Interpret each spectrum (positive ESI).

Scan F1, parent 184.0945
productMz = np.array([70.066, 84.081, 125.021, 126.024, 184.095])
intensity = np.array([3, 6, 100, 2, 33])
annotation = ["", "C5H10N+", "C4H6NaO3+ (C3H9N lost)", "", "precursor"]
ID: Composition C7H15NNaO3+; not identified further. Estimated probability 0.99. Retention time: 1.1 min.
Candidates, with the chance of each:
- 27% Carnitine, C[N+](C)(C)CC(O)CC(=O)O as [M+Na]+
- 3% C[N+](C)(C)C(CO)CC(=O)[O-] as [M+Na]+ (in silico)
- 70% something else

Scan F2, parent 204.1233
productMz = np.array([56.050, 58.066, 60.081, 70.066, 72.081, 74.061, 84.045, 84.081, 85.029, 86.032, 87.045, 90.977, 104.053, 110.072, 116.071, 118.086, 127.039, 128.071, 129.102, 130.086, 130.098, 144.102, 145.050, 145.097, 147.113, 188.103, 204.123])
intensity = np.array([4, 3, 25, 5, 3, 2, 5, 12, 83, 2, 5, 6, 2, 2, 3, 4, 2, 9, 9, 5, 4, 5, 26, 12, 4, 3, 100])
annotation = ["C3H6N+", "", "C3H10N+", "C4H8N+", "", "", "C4H6NO+", "C5H10N+", "C4H5O2+", "", "C4H7O2+", "", "", "", "", "C5H12NO2+ (C4H6O2 lost)", "", "C6H10NO2+ (C3H8O2 lost)", "", "C6H12NO2+ (C3H6O2 lost)", "", "C7H14NO2+ (C2H4O2 lost)", "C6H9O4+ (C3H9N lost)", "", "", "", "precursor"]
ID: Composition C9H18NO4+; not identified further. Class: Carboxylic acids and derivatives. Estimated probability 1.00. Retention time: 1.1 min.

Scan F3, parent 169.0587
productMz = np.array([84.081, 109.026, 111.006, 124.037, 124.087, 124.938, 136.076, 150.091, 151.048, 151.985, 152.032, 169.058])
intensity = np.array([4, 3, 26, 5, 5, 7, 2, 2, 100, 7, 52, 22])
annotation = ["", "", "C3H4NaO3+ (C2H6N2 lost)", "C4H7NNaO2+ (CH3NO lost)", "", "", "", "", "C5H8N2NaO2+ (H2O lost)", "", "C5H7NNaO3+ (NH3 lost)", "precursor"]
ID: Glutamine, NC(=O)CCC(N)C(=O)O; C5H10N2O3, [M+Na]+. No standard was run. Class: Carboxylic acids and derivatives. Estimated probability 0.90. Retention time: 1.1 min.
Candidates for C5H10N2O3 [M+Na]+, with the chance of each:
- 90% Glutamine, NC(=O)CCC(N)C(=O)O
- 10% something else

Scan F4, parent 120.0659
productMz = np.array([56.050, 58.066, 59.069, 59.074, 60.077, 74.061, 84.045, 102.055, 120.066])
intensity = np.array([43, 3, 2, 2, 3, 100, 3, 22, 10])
annotation = ["C3H6N+ (CH2O2 + H2O lost)", "", "", "", "", "C3H8NO+ (CH2O2 lost)", "", "C4H8NO2+ (H2O lost)", "precursor"]
ID: Ion C4H10NO3+, likely [M+H]+ of C4H9NO3; structure open. Estimated probability 1.00. Retention time: 1.1 min.
Candidates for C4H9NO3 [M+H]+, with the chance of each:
- 16% threonine, CC(O)C(N)C(=O)O
- 84% something else

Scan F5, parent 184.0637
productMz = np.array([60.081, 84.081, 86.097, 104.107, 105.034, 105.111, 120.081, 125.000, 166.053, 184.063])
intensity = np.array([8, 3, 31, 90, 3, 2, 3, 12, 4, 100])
annotation = ["C3H10N+", "", "C5H12N+ (H2O4S lost)", "C5H14NO+ (SO3 lost)", "", "", "", "", "C5H12NO3S+ (H2O lost)", "precursor"]
ID: Composition C5H14NO4S+; not identified further. Class: Organic sulfuric acids and derivatives. Estimated probability 0.98. Retention time: 1.2 min.

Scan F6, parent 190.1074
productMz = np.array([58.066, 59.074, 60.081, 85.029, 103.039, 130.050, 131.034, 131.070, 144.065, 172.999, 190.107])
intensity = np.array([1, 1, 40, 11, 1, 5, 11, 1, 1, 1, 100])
annotation = ["", "", "C3H10N+", "C4H5O2+", "", "C5H8NO3+ (C3H8O lost)", "C5H7O4+ (C3H9N lost)", "", "", "", "precursor"]
ID: Composition C8H16NO4+; not identified further. Estimated probability 1.00. Retention time: 1.3 min.

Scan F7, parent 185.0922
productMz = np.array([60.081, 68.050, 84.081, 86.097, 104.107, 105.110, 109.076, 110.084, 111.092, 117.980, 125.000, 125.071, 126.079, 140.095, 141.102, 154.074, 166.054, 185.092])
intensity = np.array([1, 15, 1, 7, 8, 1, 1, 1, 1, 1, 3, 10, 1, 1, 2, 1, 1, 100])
annotation = ["C3H10N+", "C4H6N+", "C5H10N+", "C5H12N+ (C3HNO3 lost)", "", "", "C6H9N2+ (C2H4O3 lost)", "", "C6H11N2+ (C2H2O3 lost)", "", "", "C6H9N2O+ (C2H4O2 lost)", "", "", "C7H13N2O+ (CO2 lost)", "", "", "precursor"]
ID: Composition C8H13N2O3+; not identified further. Estimated probability 0.99. Retention time: 1.3 min.
Candidates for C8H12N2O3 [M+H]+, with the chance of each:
- 27% COC(C(=O)[O-])c1cn(C)c[n+]1C
- 73% something else

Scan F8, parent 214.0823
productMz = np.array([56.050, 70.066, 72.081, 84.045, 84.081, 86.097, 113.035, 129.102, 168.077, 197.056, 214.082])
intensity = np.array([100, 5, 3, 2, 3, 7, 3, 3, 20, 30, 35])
annotation = ["C3H6N+", "C4H8N+", "", "", "", "C5H12N+", "", "", "C7H10N3O2+ (CH2O2 lost)", "C8H9N2O4+ (NH3 lost)", "precursor"]
ID: Ion C8H12N3O4+, likely [M+H]+ of C8H11N3O4; structure open. Class: Carboxylic acids and derivatives. Estimated probability 0.99. Retention time: 1.3 min.

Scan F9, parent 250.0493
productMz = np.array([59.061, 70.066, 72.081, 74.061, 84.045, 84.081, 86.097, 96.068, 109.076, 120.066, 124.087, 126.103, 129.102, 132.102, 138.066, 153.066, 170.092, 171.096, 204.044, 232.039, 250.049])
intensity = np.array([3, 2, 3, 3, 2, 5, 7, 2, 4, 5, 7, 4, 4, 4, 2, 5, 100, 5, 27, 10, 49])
annotation = ["", "", "", "", "", "C5H10N+", "C5H12N+", "", "", "C4H10NO3+", "C6H10N3+", "", "", "", "", "C7H9N2O2+ (H3NO3S lost)", "C7H12N3O2+ (SO3 lost)", "", "C6H10N3O3S+ (CH2O2 lost)", "C7H10N3O4S+ (H2O lost)", "precursor"]
ID: Ion C7H12N3O5S+, likely [M+H]+ of C7H11N3O5S; structure open. Estimated probability 0.99. Retention time: 1.3 min.
Candidates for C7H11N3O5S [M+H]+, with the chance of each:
- 16% Cn1cnc(CC(NS(=O)(=O)O)C(=O)O)c1 (in silico)
- 5% Cn1cncc1CC(NS(=O)(=O)O)C(=O)O (in silico)
- 79% something else

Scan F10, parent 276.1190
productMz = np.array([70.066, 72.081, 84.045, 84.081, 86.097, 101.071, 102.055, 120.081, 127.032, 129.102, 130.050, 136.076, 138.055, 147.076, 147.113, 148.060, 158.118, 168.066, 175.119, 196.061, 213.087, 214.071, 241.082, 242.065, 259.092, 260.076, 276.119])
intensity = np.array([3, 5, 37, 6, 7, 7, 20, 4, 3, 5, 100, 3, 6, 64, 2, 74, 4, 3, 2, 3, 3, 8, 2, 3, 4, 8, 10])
annotation = ["", "C4H10N+", "C4H6NO+", "C5H10N+", "C5H12N+", "C4H9N2O+", "C4H8NO2+", "", "", "C6H13N2O+", "C5H8NO3+", "", "C7H8NO2+", "C5H11N2O3+", "", "C5H10NO4+", "C8H16NO2+", "", "", "", "", "C9H12NO5+ (CH6N2O lost)", "", "", "", "", "precursor"]
ID: Composition C10H18N3O6+; not identified further. Estimated probability 1.00. Retention time: 1.3 min.

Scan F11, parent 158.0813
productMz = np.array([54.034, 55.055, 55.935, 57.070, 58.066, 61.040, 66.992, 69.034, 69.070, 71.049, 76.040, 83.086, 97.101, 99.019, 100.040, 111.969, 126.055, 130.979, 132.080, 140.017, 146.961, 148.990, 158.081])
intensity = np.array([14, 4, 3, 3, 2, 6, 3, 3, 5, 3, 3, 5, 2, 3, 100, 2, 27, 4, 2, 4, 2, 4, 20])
annotation = ["C3H4N+", "", "", "", "", "", "", "", "C5H9+ (C2H3NO3 lost)", "", "", "C6H11+ (CHNO3 lost)", "", "", "C4H6NO2+ (C3H6O lost)", "", "C6H8NO2+ (CH4O lost)", "", "", "", "", "", "precursor"]
ID: Composition C7H12NO3+; not identified further. Estimated probability 0.99. Retention time: 1.4 min.
Candidates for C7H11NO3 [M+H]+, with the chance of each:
- 7% COCCOC(=O)CCC#N (in silico)
- 3% 1-(1-methoxyethyl)pyrrole-2,5-diol, COC(C)n1c(O)ccc1O
- 90% something else

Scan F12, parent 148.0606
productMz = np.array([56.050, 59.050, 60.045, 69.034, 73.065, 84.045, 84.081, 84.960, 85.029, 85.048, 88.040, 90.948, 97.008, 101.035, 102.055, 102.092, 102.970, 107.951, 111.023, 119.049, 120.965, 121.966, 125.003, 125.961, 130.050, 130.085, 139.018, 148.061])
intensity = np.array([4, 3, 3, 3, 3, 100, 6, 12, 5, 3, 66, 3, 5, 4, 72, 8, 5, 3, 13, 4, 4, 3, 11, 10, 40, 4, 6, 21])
annotation = ["C3H6N+ (C2H4O4 lost)", "", "", "", "", "C4H6NO+ (CH2O2 + H2O lost)", "", "", "C4H5O2+ (CH5NO2 lost)", "", "C3H6NO2+ (C2H4O2 lost)", "", "", "", "C4H8NO2+ (CH2O2 lost)", "", "", "", "", "", "", "", "", "", "C5H8NO3+ (H2O lost)", "", "", "precursor"]
ID: Ion C5H10NO4+, likely [M+H]+ of C5H9NO4; structure open. Estimated probability 0.94. Retention time: 1.4 min.
Candidates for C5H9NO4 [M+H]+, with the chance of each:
- 46% glutamic acid, NC(CCC(=O)O)C(=O)O
- 8% N-acetylserine, CC(=O)NC(CO)C(=O)O
- 46% something else

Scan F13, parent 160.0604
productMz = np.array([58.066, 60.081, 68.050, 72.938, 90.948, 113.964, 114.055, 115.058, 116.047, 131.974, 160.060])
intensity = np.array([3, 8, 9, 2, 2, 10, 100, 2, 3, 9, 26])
annotation = ["", "C3H10N+ (C3O4 lost)", "C4H6N+ (C2H4O4 lost)", "", "", "", "C5H8NO2+ (CH2O2 lost)", "", "", "", "precursor"]
ID: Ion C6H10NO4+, likely [M+H]+ of C6H9NO4; structure open. Class: Carboxylic acids and derivatives. Estimated probability 0.95. Retention time: 1.4 min.
Candidates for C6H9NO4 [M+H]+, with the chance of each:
- 35% O=C(O)C1CCC(C(=O)O)N1
- 7% CC1(C(=O)O)CC(C(=O)O)N1 (in silico)
- 58% something else

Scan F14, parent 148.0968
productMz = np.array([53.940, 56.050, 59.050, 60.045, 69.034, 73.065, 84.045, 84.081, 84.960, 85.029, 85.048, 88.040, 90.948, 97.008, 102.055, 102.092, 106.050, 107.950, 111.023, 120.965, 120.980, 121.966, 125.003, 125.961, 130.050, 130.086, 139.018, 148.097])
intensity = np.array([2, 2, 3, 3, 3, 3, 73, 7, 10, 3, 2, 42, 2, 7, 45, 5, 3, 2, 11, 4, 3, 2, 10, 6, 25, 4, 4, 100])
annotation = ["", "", "C3H7O+ (C3H7NO2 lost)", "", "C4H5O+ (C2H9NO2 lost)", "C4H9O+ (C2H5NO2 lost)", "C4H6NO+ (C2H8O2 lost)", "C5H10N+ (CH2O2 + H2O lost)", "", "", "", "C3H6NO2+ (C3H8O lost)", "", "", "C4H8NO2+ (C2H6O lost)", "C5H12NO+ (CH2O2 lost)", "", "", "", "", "", "", "", "", "", "C6H12NO2+ (H2O lost)", "", "precursor"]
ID: Composition C6H14NO3+; not identified further. Estimated probability 1.00. Retention time: 1.4 min.

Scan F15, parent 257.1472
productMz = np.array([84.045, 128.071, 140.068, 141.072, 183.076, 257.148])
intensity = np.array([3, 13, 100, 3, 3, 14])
annotation = ["", "C6H10NO2+", "C5H11NNaO2+", "", "", "precursor"]
ID: Composition C10H22N2NaO4+; not identified further. Estimated probability 0.95. Retention time: 1.5 min.

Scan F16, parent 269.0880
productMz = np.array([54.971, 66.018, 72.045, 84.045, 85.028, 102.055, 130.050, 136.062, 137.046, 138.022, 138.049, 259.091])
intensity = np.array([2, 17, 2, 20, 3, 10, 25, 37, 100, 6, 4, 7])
annotation = ["", "", "", "C4H6NO+", "", "C4H8NO2+", "C5H8NO3+", "C4H10NO4+", "C5H5N4O+", "", "", ""]
ID: Ion C10H13N4O5+, likely [M+H]+ of C10H12N4O5; structure open. Estimated probability 0.99. Retention time: 1.6 min.
Candidates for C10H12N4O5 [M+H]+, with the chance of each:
- 30% Inosine, O=c1nc[nH]c2c1ncn2C1OC(CO)C(O)C1O
- 19% Allopurinol riboside, OCC1OC(n2ncc3c(O)ncnc32)C(O)C1O
- 51% something else

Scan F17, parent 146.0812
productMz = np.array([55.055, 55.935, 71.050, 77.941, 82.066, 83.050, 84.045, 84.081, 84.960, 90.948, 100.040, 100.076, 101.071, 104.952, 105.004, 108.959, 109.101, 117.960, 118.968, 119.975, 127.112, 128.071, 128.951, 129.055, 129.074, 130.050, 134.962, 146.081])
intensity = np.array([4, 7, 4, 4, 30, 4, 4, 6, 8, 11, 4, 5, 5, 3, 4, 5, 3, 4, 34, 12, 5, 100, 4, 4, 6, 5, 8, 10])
annotation = ["", "", "C4H7O+ (C2H5NO2 lost)", "", "C5H8N+ (CH2O2 + H2O lost)", "", "", "C5H10N+ (CH2O3 lost)", "", "", "C4H6NO2+ (C2H6O lost)", "C5H10NO+ (CH2O2 lost)", "", "", "", "", "", "", "", "", "", "C6H10NO2+ (H2O lost)", "", "C6H9O3+ (NH3 lost)", "", "C5H8NO3+ (CH4 lost)", "", "precursor"]
ID: Ion C6H12NO3+, likely [M+H]+ of C6H11NO3; structure open. Estimated probability 0.93. Retention time: 1.6 min.

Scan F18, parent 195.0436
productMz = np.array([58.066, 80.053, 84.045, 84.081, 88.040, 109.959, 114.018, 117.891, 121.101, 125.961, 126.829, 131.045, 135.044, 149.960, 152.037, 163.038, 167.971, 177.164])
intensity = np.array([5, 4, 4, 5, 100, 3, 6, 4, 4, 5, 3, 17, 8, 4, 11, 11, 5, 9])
annotation = ["C3H8N+", "", "", "C5H10N+", "C3H6NO2+", "", "C4H4NO3+ (CH7NOS lost)", "", "", "", "", "C4H7N2O3+ (CH4OS lost)", "", "", "C4H10NO3S+ (HNCO lost)", "", "", ""]
ID: Ion C5H11N2O4S+, likely [M+H]+ of C5H10N2O4S; structure open. Class: Carboxylic acids and derivatives. Estimated probability 0.97. Retention time: 1.6 min.
Candidates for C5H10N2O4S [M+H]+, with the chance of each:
- 23% C[S+]([O-])CC(NC(N)=O)C(=O)O (in silico)
- 77% something else

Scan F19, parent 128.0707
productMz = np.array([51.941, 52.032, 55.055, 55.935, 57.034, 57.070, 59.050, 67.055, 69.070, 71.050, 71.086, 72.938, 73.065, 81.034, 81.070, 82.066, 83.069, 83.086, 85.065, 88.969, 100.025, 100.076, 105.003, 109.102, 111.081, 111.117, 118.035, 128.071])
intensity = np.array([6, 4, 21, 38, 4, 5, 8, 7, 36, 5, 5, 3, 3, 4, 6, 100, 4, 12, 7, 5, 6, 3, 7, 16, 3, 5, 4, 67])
annotation = ["", "", "C4H7+ (C2H3NO2 lost)", "", "", "C4H9+ (C2HNO2 lost)", "C3H7O+ (C3H3NO lost)", "C5H7+ (CH3NO2 lost)", "C5H9+ (CHNO2 lost)", "C4H7O+ (C2H3NO lost)", "", "", "", "C5H5O+ (CH5NO lost)", "", "C5H8N+ (CH2O2 lost)", "", "", "C5H9O+ (HNCO lost)", "", "", "", "", "", "", "", "", "precursor"]
ID: Composition C6H10NO2+; not identified further. Estimated probability 0.99. Retention time: 1.7 min.
Candidates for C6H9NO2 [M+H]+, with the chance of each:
- 14% 2,3,4,5-tetrahydropyridine-2-carboxylic acid, O=C(O)C1CCCC=N1
- 13% 4-methyl-2,3-dihydro-1H-pyrrole-2-carboxylic acid, CC1=CNC(C(=O)O)C1
- 73% something else

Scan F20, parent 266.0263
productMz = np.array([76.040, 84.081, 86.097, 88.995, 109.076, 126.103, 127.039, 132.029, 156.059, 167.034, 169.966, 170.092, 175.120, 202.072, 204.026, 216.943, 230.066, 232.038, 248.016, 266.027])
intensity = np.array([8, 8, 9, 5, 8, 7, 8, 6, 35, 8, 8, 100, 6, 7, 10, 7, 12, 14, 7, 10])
annotation = ["C2H6NO2+", "C5H10N+", "C5H12N+", "", "C6H9N2+", "C6H12N3+", "C6H7O3+", "C4H6NO4+", "C6H10N3S+", "", "C4N3O3S+ (C3H12OS lost)", "C7H12N3O2+ (O2S2 lost)", "", "", "C6H10N3OS2+ (CH2O3 lost)", "", "", "", "C7H10N3O3S2+ (H2O lost)", "precursor"]
ID: Best formula C7H11N3O4S2 as [M+H]+; not identified further. Retention time: 1.7 min.

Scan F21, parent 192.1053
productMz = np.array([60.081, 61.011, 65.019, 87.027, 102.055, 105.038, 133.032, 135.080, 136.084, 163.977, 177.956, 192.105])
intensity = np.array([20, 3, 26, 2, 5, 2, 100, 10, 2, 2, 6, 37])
annotation = ["C3H10N+", "", "", "", "C4H8NO2+ (C4H10S lost)", "", "C5H9O2S+ (C3H9N lost)", "", "", "", "", "precursor"]
ID: Composition C8H18NO2S+; not identified further. Estimated probability 0.97. Retention time: 1.7 min.
Candidates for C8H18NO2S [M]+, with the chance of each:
- 48% [(1S)-1-carboxy-3-methylsulfanylpropyl]-trimethylazanium, CSCCC(C(=O)O)[N+](C)(C)C
- 52% something else

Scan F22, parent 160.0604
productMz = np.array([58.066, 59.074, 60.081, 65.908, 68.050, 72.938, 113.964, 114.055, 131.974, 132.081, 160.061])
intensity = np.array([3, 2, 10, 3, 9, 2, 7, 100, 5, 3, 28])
annotation = ["", "", "C3H10N+ (C3O4 lost)", "", "C4H6N+ (C2H4O4 lost)", "", "", "C5H8NO2+ (CH2O2 lost)", "", "", "precursor"]
ID: Ion C6H10NO4+, likely [M+H]+ of C6H9NO4; structure open. Class: Carboxylic acids and derivatives. Estimated probability 0.95. Retention time: 1.8 min.
Candidates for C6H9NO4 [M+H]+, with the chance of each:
- 35% O=C(O)C1CCC(C(=O)O)N1
- 7% CC1(C(=O)O)CC(C(=O)O)N1 (in silico)
- 58% something else

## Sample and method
Sample origin: Pavona decussata
Acquired on: ThermoTM Q-ExactiveTM mass spectrometer
Preparation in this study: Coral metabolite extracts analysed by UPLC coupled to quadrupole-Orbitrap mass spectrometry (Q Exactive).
Material: coral
Dataset: Metabolomics of thermal stress-induced coral blenching
